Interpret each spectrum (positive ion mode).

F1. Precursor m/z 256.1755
89.0598:100[C4H9O2+] 239.1491:79[C10H23O6+ (NH3 lost)] 133.0860:70[C6H13O3+] 177.1122:9[C8H17O4+ (C2H9NO2 lost)] 151.0966:6[C6H15O4+] 195.1228:5[C8H19O5+ (C2H7NO lost)]
Result: C10H22O6, seen as [M+NH4]+; assigned to pentaethylene glycol, OCCOCCOCCOCCOCCO. Confidence 0.91. RT = 2.4 min.
Candidates for C10H22O6 [M+NH4]+, with the chance of each: 0.91 pentaethylene glycol, OCCOCCOCCOCCOCCO; 0.09 not listed

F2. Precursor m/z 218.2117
218.2115:100[precursor] 156.1748:20[C10H22N+ (C2H6O2 lost)] 118.1227:10[C6H16NO+] 200.1646:10 183.1016:9 101.0598:8[C5H9O2+] 162.1489:8[C8H20NO2+ (C4H8 lost)] 140.1071:8 158.1176:5 100.1121:5[C6H14N+] 165.0912:4 114.1279:4[C7H16N+] 144.1382:3[C8H18NO+ (C4H10O lost)] 99.0442:3
Result: The ion is C12H28NO2+. Confidence 0.90. RT = 2.4 min.
Candidates, with the chance of each: 0.30 dibutyl-bis(2-hydroxyethyl)azanium, CCCC[N+](CCO)(CCO)CCCC as [M]+; 0.03 Dodecanoic acid, CCCCCCCCCCCC(=O)O as [M+NH4]+; 0.67 not listed

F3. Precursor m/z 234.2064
174.1489:100[C9H20NO2+ (C3H8O lost)] 234.2065:83[precursor] 156.1384:30[C9H18NO+ (C3H10O2 lost)] 98.0965:23[C6H12N+] 116.1070:12[C6H14NO+] 114.0914:4[C6H12NO+]
Result: The ion is C12H28NO3+. Confidence 1.00. RT = 2.6 min

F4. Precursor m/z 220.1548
116.1071:100[C6H14NO+] 98.0966:72[C6H12N+] 220.1546:11[precursor] 178.1077:7[C7H16NO4+ (C3H6 lost)] 103.0391:6[C4H7O3+] 144.1022:4[C7H14NO2+ (C3H8O2 lost)]
Result: The ion is C10H22NO4+. Confidence 1.00. RT = 2.8 min

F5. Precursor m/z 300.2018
89.0598:100[C4H9O2+] 133.0861:61[C6H13O3+] 283.1755:47[C12H27O7+ (NH3 lost)] 177.1123:17
Result: C12H26O7, seen as [M+NH4]+; assigned to Hexaethylene glycol, OCCOCCOCCOCCOCCOCCO. Confidence 0.95. RT = 2.7 min.
Candidates for C12H26O7 [M+NH4]+, with the chance of each: 0.95 Hexaethylene glycol, OCCOCCOCCOCCOCCOCCO; 0.05 not listed

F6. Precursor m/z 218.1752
218.1768:100[precursor] 156.1748:76[C10H22N+ (CH2O3 lost)] 200.1645:38[C11H22NO2+ (H2O lost)] 183.1016:35 140.1070:33[C8H14NO+ (C3H10O2 lost)] 118.1226:30[C6H16NO+] 162.1489:30[C8H20NO2+ (C3H4O lost)] 101.0597:29[C5H9O2+] 158.1177:21[C8H16NO2+ (C3H8O lost)] 100.1120:18[C6H14N+] 165.0911:16 114.1277:14[C7H16N+] 144.1382:11[C8H18NO+ (C3H6O2 lost)] 114.0915:11[C6H12NO+]
Result: The ion is C11H24NO3+. Confidence 0.97. RT = 2.4 min

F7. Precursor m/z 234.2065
174.1489:100[C9H20NO2+ (C3H8O lost)] 234.2065:100[precursor] 156.1384:36[C9H18NO+ (C3H10O2 lost)] 98.0965:21[C6H12N+] 116.1070:10[C6H14NO+] 114.0914:5[C6H12NO+]
Result: The ion is C12H28NO3+. Class: Organooxygen compounds. Confidence 1.00. RT = 2.3 min

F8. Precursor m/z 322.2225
218.1753:100[C11H24NO3+] 322.2236:98[precursor] 156.1385:89[C9H18NO+] 174.1491:30[C9H20NO2+] 98.0965:29[C6H12N+] 304.1459:28 236.1859:28[C11H26NO4+ (C4H6O2 lost)] 172.1332:24[C9H18NO2+] 103.0391:24[C4H7O3+] 114.0915:21[C6H12NO+] 218.1417:18 160.1334:11[C8H18NO2+] 130.1589:10[C8H20N+] 280.1755:9[C12H26NO6+ (C3H6 lost)]
Result: The ion is C15H32NO6+. Confidence 0.96. RT = 2.6 min

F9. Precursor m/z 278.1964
174.1490:100[C9H20NO2+] 278.1967:39[precursor] 156.1385:31[C9H18NO+] 98.0965:18[C6H12N+] 236.1495:15[C10H22NO5+ (C3H6 lost)] 103.0390:12[C4H7O3+] 116.1071:7[C6H14NO+]
Result: The ion is C13H28NO5+. Confidence 0.97. RT = 2.4 min

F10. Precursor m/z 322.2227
322.2236:100[precursor] 218.1754:89[C11H24NO3+] 156.1386:82[C9H18NO+] 174.1491:31[C9H20NO2+] 304.1457:27 98.0966:26[C6H12N+] 236.1859:26[C11H26NO4+ (C4H6O2 lost)] 103.0391:21[C4H7O3+] 114.0915:17[C6H12NO+] 218.1424:14 280.1761:11[C12H26NO6+ (C3H6 lost)] 130.1593:9[C8H20N+] 260.1861:9[C13H26NO4+ (C2H6O2 lost)] 138.1276:6[C9H16N+]
Result: The ion is C15H32NO6+. Confidence 0.96. RT = 2.8 min

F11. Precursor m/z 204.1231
141.0910:100[C8H13O2+ (CH5NO2 lost)] 169.0860:98[C9H13O3+ (H2O + NH3 lost)] 187.0966:40[C9H15O4+ (NH3 lost)] 109.0649:35[C7H9O+ (C2H9NO3 lost)] 127.0754:35[C7H11O2+ (C2H7NO2 lost)] 81.0701:34[C6H9+] 99.0805:25[C6H11O+] 123.0805:17[C8H11O+ (CH7NO3 lost)] 151.0754:15[C9H11O2+ (2 H2O + NH3 lost)] 98.0965:11 142.0864:10 95.0856:8[C7H11+]
Result: The ion is C9H18NO4+. Confidence 1.00. RT = 2.5 min

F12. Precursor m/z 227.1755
227.1755:100[precursor] 209.1649:24[C12H21N2O+ (H2O lost)] 96.0808:19[C6H10N+] 114.0914:13[C6H12NO+] 100.1121:5[C6H14N+] 113.1073:4[C6H13N2+] 79.0544:2[C6H7+]
Result: The ion is C12H23N2O2+. Confidence 0.99. RT = 2.5 min

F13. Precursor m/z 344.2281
114.0915:100 87.0443:99[C4H7O2+] 316.1086:95 89.0599:71[C4H9O2+] 133.0860:42[C6H13O3+] 130.1593:39 175.0968:30[C8H15O4+] 258.1685:26 231.0193:17 327.2010:17[C14H31O8+ (NH3 lost)] 263.1494:11[C12H23O6+ (C2H11NO2 lost)] 177.1129:9[C8H17O4+] 144.1022:8 298.0983:8
Result: The ion is C14H34NO8+. Confidence 0.98. RT = 2.7 min

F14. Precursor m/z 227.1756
227.1756:100[precursor] 100.1121:31[C6H14N+] 209.1650:27[C12H21N2O+ (H2O lost)] 96.0808:17[C6H10N+] 114.0914:11[C6H12NO+] 113.1074:3[C6H13N2+] 149.0961:3[C10H13O+ (C2H10N2O lost)] 167.0691:2 79.0545:2[C6H7+] 109.0648:2[C7H9O+] 107.0856:2[C8H11+] 97.0648:2[C6H9O+] 149.0603:1 123.0807:1[C8H11O+]
Result: The ion is C12H23N2O2+. Confidence 0.99. RT = 2.3 min

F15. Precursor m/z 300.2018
89.0598:100[C4H9O2+] 133.0860:63[C6H13O3+] 283.1753:51[C12H27O7+ (NH3 lost)] 177.1122:18
Result: C12H26O7, seen as [M+NH4]+; assigned to Hexaethylene glycol, OCCOCCOCCOCCOCCOCCO. Class: Organooxygen compounds. Confidence 0.95. RT = 2.7 min.
Candidates for C12H26O7 [M+NH4]+, with the chance of each: 0.95 Hexaethylene glycol, OCCOCCOCCOCCOCCOCCO; 0.05 not listed

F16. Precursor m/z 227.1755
227.1756:100[precursor] 209.1650:24[C12H21N2O+ (H2O lost)] 96.0808:18[C6H10N+] 114.0914:13[C6H12NO+] 100.1121:7[C6H14N+] 113.1074:3[C6H13N2+] 79.0544:2[C6H7+] 149.0962:1[C10H13O+ (C2H10N2O lost)]
Result: The ion is C12H23N2O2+. Confidence 0.99. RT = 2.4 min

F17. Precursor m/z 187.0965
141.0911:100[C8H13O2+ (CH2O2 lost)] 81.0701:72[C6H9+] 99.0805:58[C6H11O+ (C3H4O3 lost)] 127.0754:52[C7H11O2+ (C2H4O2 lost)] 109.0649:44[C7H9O+ (C2H6O3 lost)] 123.0805:37[C8H11O+ (CH2O2 + H2O lost)] 169.0861:34[C9H13O3+ (H2O lost)] 95.0856:25[C7H11+ (C2H4O4 lost)] 126.0915:23 151.0756:19[C9H11O2+ (2 H2O lost)] 97.0649:13[C6H9O+ (C3H6O3 lost)] 98.0965:12 99.0997:12 169.1055:10
Result: Ion C9H15O4+, likely [M+H]+ of C9H14O4; structure open. Confidence 0.94. RT = 2.3 min

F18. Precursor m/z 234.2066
174.1489:100[C9H20NO2+ (C3H8O lost)] 234.2065:100[precursor] 156.1384:38[C9H18NO+ (C3H10O2 lost)] 98.0965:19[C6H12N+] 116.1070:8[C6H14NO+] 114.0914:5[C6H12NO+]
Result: Ion C12H28NO3+, likely [M+H]+ of C12H27NO3; structure open. Confidence 0.98. RT = 2.4 min

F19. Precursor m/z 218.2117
218.2118:100[precursor] 156.1749:15[C10H22N+ (C2H6O2 lost)] 162.1492:10[C8H20NO2+ (C4H8 lost)] 183.1019:9 114.0915:5[C6H12NO+] 144.1386:4[C8H18NO+ (C4H10O lost)] 165.0912:4 100.1122:4[C6H14N+] 114.1279:3[C7H16N+] 88.0759:3[C4H10NO+] 123.0805:2 99.0442:2 155.1069:2 138.0550:2
Result: The ion is C12H28NO2+. Confidence 0.90. RT = 2.7 min.
Candidates, with the chance of each: 0.30 dibutyl-bis(2-hydroxyethyl)azanium, CCCC[N+](CCO)(CCO)CCCC as [M]+; 0.03 Dodecanoic acid, CCCCCCCCCCCC(=O)O as [M+NH4]+; 0.67 not listed

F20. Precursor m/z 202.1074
125.0598:100[C7H9O2+ (C2H7NO2 lost)] 185.0810:65[C9H13O4+ (NH3 lost)] 167.0704:45[C9H11O3+ (H2O + NH3 lost)] 142.1592:42 139.0754:19[C8H11O2+ (CH5NO2 lost)] 100.1121:13 149.0599:10[C9H9O2+ (2 H2O + NH3 lost)] 121.0647:8[C8H9O+ (CH7NO3 lost)] 111.0805:7[C7H11O+ (C2H5NO3 lost)] 167.1071:7 202.1078:6[precursor] 120.0575:6 97.0648:5[C6H9O+] 107.0856:4[C8H11+ (CH5NO4 lost)]
Result: The ion is C9H16NO4+. Confidence 1.00. RT = 2.6 min

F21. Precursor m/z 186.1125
98.0965:100[C6H12N+ (C3H4O3 lost)] 168.1021:71[C9H14NO2+ (H2O lost)] 116.1071:51[C6H14NO+ (C3H2O2 lost)] 140.1071:37[C8H14NO+ (CH2O2 lost)] 151.0755:36[C9H11O2+ (H2O + NH3 lost)] 86.0602:35[C4H8NO+] 186.1127:33[precursor] 123.0805:19[C8H11O+ (CH5NO2 lost)] 126.0915:14[C7H12NO+ (C2H4O2 lost)] 158.1177:9[C8H16NO2+ (CO lost)] 169.0860:8[C9H13O3+ (NH3 lost)] 81.0701:7[C6H9+] 116.0707:7[C5H10NO2+ (C4H6O lost)] 126.0633:6
Result: The ion is C9H16NO3+. Confidence 0.99. RT = 2.3 min

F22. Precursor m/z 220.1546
116.1071:100[C6H14NO+] 98.0965:70[C6H12N+] 160.1334:50[C8H18NO2+ (C2H4O2 lost)] 142.1228:11[C8H16NO+ (C2H6O3 lost)] 158.1178:11[C8H16NO2+ (C2H6O2 lost)] 220.1541:11[precursor] 178.1077:8[C7H16NO4+ (C3H6 lost)] 103.0391:7[C4H7O3+] 102.0915:5[C5H12NO+]
Result: The ion is C10H22NO4+. Confidence 1.00. RT = 2.6 min

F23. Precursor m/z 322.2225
322.2232:100[precursor] 156.1385:82[C9H18NO+] 218.1752:80[C11H24NO3+] 172.1333:64[C9H18NO2+] 304.1451:38 98.0965:28[C6H12N+] 114.0914:21[C6H12NO+] 174.1491:20[C9H20NO2+] 236.1860:19[C11H26NO4+ (C4H6O2 lost)] 103.0390:17[C4H7O3+] 218.1420:11 280.1754:10[C12H26NO6+ (C3H6 lost)] 260.1861:9[C13H26NO4+ (C2H6O2 lost)] 116.1072:8[C6H14NO+]
Result: Best ion formula, uncertain: C15H32NO6+. Confidence 0.72. RT = 2.7 min

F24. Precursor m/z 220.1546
116.1071:100[C6H14NO+] 98.0965:67[C6H12N+] 220.1545:11[precursor] 178.1075:7[C7H16NO4+ (C3H6 lost)] 103.0390:5[C4H7O3+]
Result: The ion is C10H22NO4+. Confidence 1.00. RT = 2.7 min

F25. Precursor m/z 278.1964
174.1491:100[C9H20NO2+] 278.1970:38[precursor] 156.1386:34[C9H18NO+] 98.0966:19[C6H12N+] 236.1496:14[C10H22NO5+ (C3H6 lost)] 103.0391:13[C4H7O3+] 116.1071:7[C6H14NO+] 114.0915:5[C6H12NO+] 218.1392:4[C10H20NO4+ (C3H8O lost)]
Result: The ion is C13H28NO5+. Confidence 0.97. RT = 2.8 min

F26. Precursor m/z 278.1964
174.1490:100[C9H20NO2+] 278.1967:40[precursor] 156.1385:31[C9H18NO+] 98.0965:18[C6H12N+] 236.1495:15[C10H22NO5+ (C3H6 lost)] 103.0390:12[C4H7O3+] 116.1071:7[C6H14NO+] 114.0914:5[C6H12NO+]
Result: The ion is C13H28NO5+. Confidence 0.97. RT = 2.5 min

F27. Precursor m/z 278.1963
174.1490:100[C9H20NO2+] 278.1969:40[precursor] 156.1385:31[C9H18NO+] 98.0965:18[C6H12N+] 236.1495:16[C10H22NO5+ (C3H6 lost)] 103.0391:13[C4H7O3+] 116.1071:7[C6H14NO+] 114.0915:5[C6H12NO+] 218.1390:4[C10H20NO4+ (C3H8O lost)]
Result: The ion is C13H28NO5+. Class: Carboxylic acids and derivatives. Confidence 0.97. RT = 2.6 min

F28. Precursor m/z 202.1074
125.0598:100[C7H9O2+ (C2H7NO2 lost)] 185.0809:70[C9H13O4+ (NH3 lost)] 167.0703:51[C9H11O3+ (H2O + NH3 lost)] 142.1591:35 139.0754:19[C8H11O2+ (CH5NO2 lost)] 156.1384:12 202.1072:12[precursor] 100.1121:11 149.0599:9[C9H9O2+ (2 H2O + NH3 lost)] 114.0914:9 121.0648:6[C8H9O+ (CH7NO3 lost)] 111.0806:6[C7H11O+ (C2H5NO3 lost)] 167.1068:5 97.0649:4[C6H9O+]
Result: The ion is C9H16NO4+. Confidence 1.00. RT = 2.4 min

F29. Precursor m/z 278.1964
174.1490:100[C9H20NO2+] 278.1967:44[precursor] 156.1385:31[C9H18NO+] 98.0965:18[C6H12N+] 236.1494:14[C10H22NO5+ (C3H6 lost)] 103.0390:11[C4H7O3+] 116.1071:7[C6H14NO+] 114.0914:4[C6H12NO+]
Result: Ion C13H28NO5+, likely [M+H]+ of C13H27NO5; structure open. Confidence 0.90. RT = 2.3 min

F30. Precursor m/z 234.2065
174.1490:100[C9H20NO2+ (C3H8O lost)] 234.2066:78[precursor] 156.1385:34[C9H18NO+ (C3H10O2 lost)] 98.0965:22[C6H12N+] 116.1071:9[C6H14NO+] 114.0914:5[C6H12NO+]
Result: The ion is C12H28NO3+. Confidence 1.00. RT = 2.7 min

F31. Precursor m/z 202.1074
125.0598:100[C7H9O2+ (C2H7NO2 lost)] 185.0810:67[C9H13O4+ (NH3 lost)] 167.0704:54[C9H11O3+ (H2O + NH3 lost)] 142.1591:40 139.0754:21[C8H11O2+ (CH5NO2 lost)] 100.1121:14 114.0914:12 149.0599:11[C9H9O2+ (2 H2O + NH3 lost)] 156.1385:11 202.1072:11[precursor] 121.0649:7[C8H9O+ (CH7NO3 lost)] 111.0805:6[C7H11O+ (C2H5NO3 lost)] 184.0960:5[C9H14NO3+ (H2O lost)] 167.1067:5
Result: The ion is C9H16NO4+. Confidence 1.00. RT = 2.5 min

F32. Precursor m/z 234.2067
174.1490:100[C9H20NO2+ (C3H8O lost)] 234.2066:94[precursor] 156.1385:35[C9H18NO+ (C3H10O2 lost)] 98.0965:20[C6H12N+] 116.1071:9[C6H14NO+] 114.0915:5[C6H12NO+]
Result: Ion C12H28NO3+, likely [M+H]+ of C12H27NO3; structure open. Confidence 0.98. RT = 2.5 min

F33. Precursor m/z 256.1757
89.0598:100[C4H9O2+] 239.1490:76[C10H23O6+ (NH3 lost)] 133.0859:73[C6H13O3+] 177.1122:10[C8H17O4+ (C2H9NO2 lost)] 151.0966:7[C6H15O4+] 195.1227:5[C8H19O5+ (C2H7NO lost)]
Result: C10H22O6, seen as [M+NH4]+; assigned to pentaethylene glycol, OCCOCCOCCOCCOCCO. Confidence 0.91. RT = 2.5 min.
Candidates for C10H22O6 [M+NH4]+, with the chance of each: 0.91 pentaethylene glycol, OCCOCCOCCOCCOCCO; 0.09 not listed

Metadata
Source given for the study: environmental samples
Instrument: Q Exactive
Study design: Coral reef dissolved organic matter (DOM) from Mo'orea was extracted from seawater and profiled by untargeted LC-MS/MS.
Setting: coral reef, Mo'orea
Method: Q Exactive LC-MS/MS, PPL extract
Material: seawater DOM (PPL extract)
Project: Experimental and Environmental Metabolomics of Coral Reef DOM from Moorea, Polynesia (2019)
